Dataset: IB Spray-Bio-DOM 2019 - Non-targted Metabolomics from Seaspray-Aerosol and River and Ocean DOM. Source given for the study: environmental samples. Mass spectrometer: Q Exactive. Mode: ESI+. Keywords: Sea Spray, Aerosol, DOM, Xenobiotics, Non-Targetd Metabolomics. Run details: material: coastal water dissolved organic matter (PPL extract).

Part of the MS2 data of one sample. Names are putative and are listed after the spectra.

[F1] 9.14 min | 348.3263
348.328: 999 [precursor]; 91.054: 355 [C7H7+]; 256.264: 237 [C16H34NO+ (C7H8 lost)]; 312.325: 32; 240.269: 17 [C16H34N+]; 181.159: 13; 238.253: 12; 271.169: 8; 136.112: 8; 310.311: 7; 331.191: 6; 313.179: 6; 312.291: 6; 171.117: 6
[F2] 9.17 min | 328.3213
328.321: 999 [precursor]; 158.118: 159 [C8H16NO2+]; 181.050: 149; 199.060: 114; 139.039: 105; 143.107: 85 [C8H15O2+]; 242.248: 77 [C15H32NO+ (C5H10O lost)]; 125.096: 73 [C8H13O+]; 176.128: 48; 140.107: 42 [C8H14NO+]; 186.222: 41 [C12H28N+]; 200.201: 37 [C12H26NO+]; 155.107: 37 [C9H15O2+]; 209.118: 31
[F3] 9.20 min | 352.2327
117.055: 999 [C5H9O3+]; 171.138: 384 [C10H19O2+]; 125.096: 376 [C8H13O+]; 169.123: 360 [C10H17O2+]; 157.123: 311 [C9H17O2+]; 97.101: 249 [C7H13+]; 161.081: 222 [C7H13O4+]; 91.054: 133 [C7H7+]; 83.086: 95 [C6H11+]; 217.137: 88; 226.217: 83 [C14H28NO+]; 107.086: 68 [C8H11+]; 98.984: 64; 99.044: 60 [C5H7O2+]
[F4] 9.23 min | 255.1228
209.117: 999 [C12H17O3+ (CH2O2 lost)]; 237.112: 278 [C13H17O4+ (H2O lost)]; 153.055: 146 [C8H9O3+]; 111.044: 87 [C6H7O2+]; 181.122: 84 [C11H17O2+ (C2H2O3 lost)]; 191.107: 82 [C12H15O2+ (CH2O2 + H2O lost)]; 125.060: 39; 181.049: 35; 163.112: 26; 83.049: 22; 135.044: 18; 109.028: 14; 255.120: 13; 107.049: 13
[F5] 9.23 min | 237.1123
209.117: 999 [C12H17O3+ (CO lost)]; 153.055: 231 [C8H9O3+ (C5H8O lost)]; 111.044: 224 [C6H7O2+]; 191.107: 185 [C12H15O2+ (CH2O2 lost)]; 181.122: 158 [C11H17O2+ (C2O2 lost)]; 125.060: 85 [C7H9O2+]; 237.112: 83 [precursor]; 83.049: 71 [C5H7O+]; 181.050: 70 [C9H9O4+ (C4H8 lost)]; 163.112: 68 [C11H15O+ (C2H2O3 lost)]; 195.102: 42 [C11H15O3+ (C2H2O lost)]; 135.044: 37; 107.049: 34; 145.101: 34
[F6] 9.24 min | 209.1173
209.117: 999 [precursor]; 181.122: 411 [C11H17O2+ (CO lost)]; 111.044: 307 [C6H7O2+ (C6H10O lost)]; 153.055: 295 [C8H9O3+ (C4H8 lost)]; 191.107: 257 [C12H15O2+ (H2O lost)]; 125.060: 253 [C7H9O2+ (C5H8O lost)]; 163.112: 175 [C11H15O+ (CH2O2 lost)]; 83.049: 169 [C5H7O+]; 109.029: 109 [C6H5O2+]; 97.065: 102 [C6H9O+]; 107.049: 95 [C7H7O+]; 107.086: 77 [C8H11+]; 149.096: 74 [C10H13O+ (C2H4O2 lost)]; 145.101: 74 [C11H13+ (CH2O2 + H2O lost)]
[F7] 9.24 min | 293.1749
237.112: 999 [C13H17O4+ (C4H8 lost)]; 209.117: 816 [C12H17O3+ (C5H8O lost)]; 181.050: 386 [C9H9O4+]; 191.107: 254 [C12H15O2+]; 153.055: 175 [C8H9O3+]; 219.102: 149 [C13H15O3+ (C4H10O lost)]; 111.044: 100 [C6H7O2+]; 181.122: 79 [C11H17O2+]; 163.039: 66 [C9H7O3+]; 125.060: 58 [C7H9O2+]; 195.102: 58 [C11H15O3+ (C6H10O lost)]; 163.112: 52 [C11H15O+]; 293.175: 49 [precursor]; 265.180: 47 [C16H25O3+ (CO lost)]
[F8] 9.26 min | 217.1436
125.096: 999 [C8H13O+ (C3H8O3 lost)]; 97.101: 733 [C7H13+]; 203.128: 452 [C10H19O4+ (CH2 lost)]; 107.086: 376 [C8H11+]; 135.081: 326 [C9H11O+ (C2H10O3 lost)]; 153.091: 230 [C9H13O2+ (C2H8O2 lost)]; 83.086: 168 [C6H11+]; 79.054: 96 [C6H7+]; 93.070: 92 [C7H9+]; 157.122: 74 [C9H17O2+ (C2H4O2 lost)]; 81.070: 68 [C6H9+]; 171.102: 41 [C9H15O3+ (C2H6O lost)]; 111.081: 38; 185.117: 37
[F9] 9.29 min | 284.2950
284.295: 999 [precursor]; 127.112: 840 [C8H15O+]; 99.081: 282 [C6H11O+]; 158.191: 224 [C10H24N+]; 186.222: 134 [C12H28N+ (C6H10O lost)]; 85.065: 83 [C5H9O+]; 109.101: 30; 256.178: 22; 81.070: 21; 95.086: 13; 107.086: 13; 217.123: 12; 189.128: 11; 150.100: 10
[F10] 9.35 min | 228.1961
95.086: 999 [C7H11+]; 175.148: 880 [C13H19+ (2 H2O + NH3 lost)]; 109.101: 662 [C8H13+]; 81.070: 443 [C6H9+]; 83.086: 362 [C6H11+]; 133.101: 339 [C10H13+ (C3H13NO2 lost)]; 193.159: 286 [C13H21O+ (H2O + NH3 lost)]; 119.086: 282 [C9H11+]; 97.101: 265 [C7H13+]; 147.117: 201 [C11H15+ (C2H11NO2 lost)]; 93.070: 170 [C7H9+]; 151.148: 131 [C11H19+ (C2H7NO2 lost)]; 105.070: 125 [C8H9+]; 111.080: 120 [C7H11O+]
[F11] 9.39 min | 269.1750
109.101: 999 [C8H13+]; 95.086: 924 [C7H11+]; 107.086: 844 [C8H11+]; 121.101: 660 [C9H13+]; 81.070: 582 [C6H9+]; 123.117: 576 [C9H15+]; 93.070: 555 [C7H9+]; 195.102: 515 [C11H15O3+ (C4H10O lost)]; 135.081: 488 [C9H11O+]; 251.163: 460; 163.148: 447 [C12H19+]; 173.132: 413 [C13H17+ (C2H8O4 lost)]; 135.117: 399 [C10H15+]; 119.086: 387 [C9H11+]
[F12] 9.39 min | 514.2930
104.107: 999 [C5H14NO+]; 184.073: 829 [C5H15NO4P+]; 86.097: 265 [C5H12N+]; 125.000: 124 [C2H6O4P+]; 496.282: 65 [C26H43NO6P+ (H2O lost)]; 514.296: 43 [precursor]; 103.075: 32; 91.054: 27; 89.060: 26; 171.138: 25; 159.139: 25; 81.070: 24; 93.070: 20; 95.086: 19

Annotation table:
F1 (348.3263): Composition C23H42NO+; not identified further.
F2 (328.3213): Composition C20H42NO2+; not identified further.
F3 (352.2327): C16H34NO7+; most likely C16H30O7 as [M+NH4]+. No structure assigned.
F4 (255.1228): C13H19O5+; most likely C13H18O5 as [M+H]+. No structure assigned. (p = 0.96).
Possible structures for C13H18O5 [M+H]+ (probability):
  CC(=O)C(CC(=O)O)C1=C(O)CC(C)(C)CC1=O 26%
  CC1(C)CC(=O)C(=C(O)CCCC(=O)O)C(=O)C1 22%
  CC1(C)CC2(C)CC(=O)C1C(C(=O)O)C2C(=O)O 9%
  not listed 43%
F5 (237.1123): Composition C13H17O4+; not identified further.
F6 (209.1173): Composition C12H17O3+; not identified further. (p = 1.00) Possibly an in-source product of F4.
F7 (293.1749): C17H25O4+; most likely C17H24O4 as [M+H]+. No structure assigned. (p = 0.83)
F8 (217.1436): C11H21O4+; most likely C11H20O4 as [M+H]+. No structure assigned. Class: Fatty Acyls.
Possible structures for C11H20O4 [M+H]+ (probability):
  Dimethyl azelate, COC(=O)CCCCCCCC(=O)OC 58%
  10-Methoxy-10-oxodecanoic acid, COC(=O)CCCCCCCCC(=O)O 4%
  not listed 38%
F9 (284.2950): Composition C18H38NO+; not identified further.
F10 (228.1961): Composition C13H26NO2+; not identified further. Class: Fatty Acyls. (p = 1.00)
F11 (269.1750): C15H25O4+; most likely C15H24O4 as [M+H]+. No structure assigned.
F12 (514.2930): lysophosphatidylcholine; LPC 18:5; C26H44NO7P; [M+H]+.
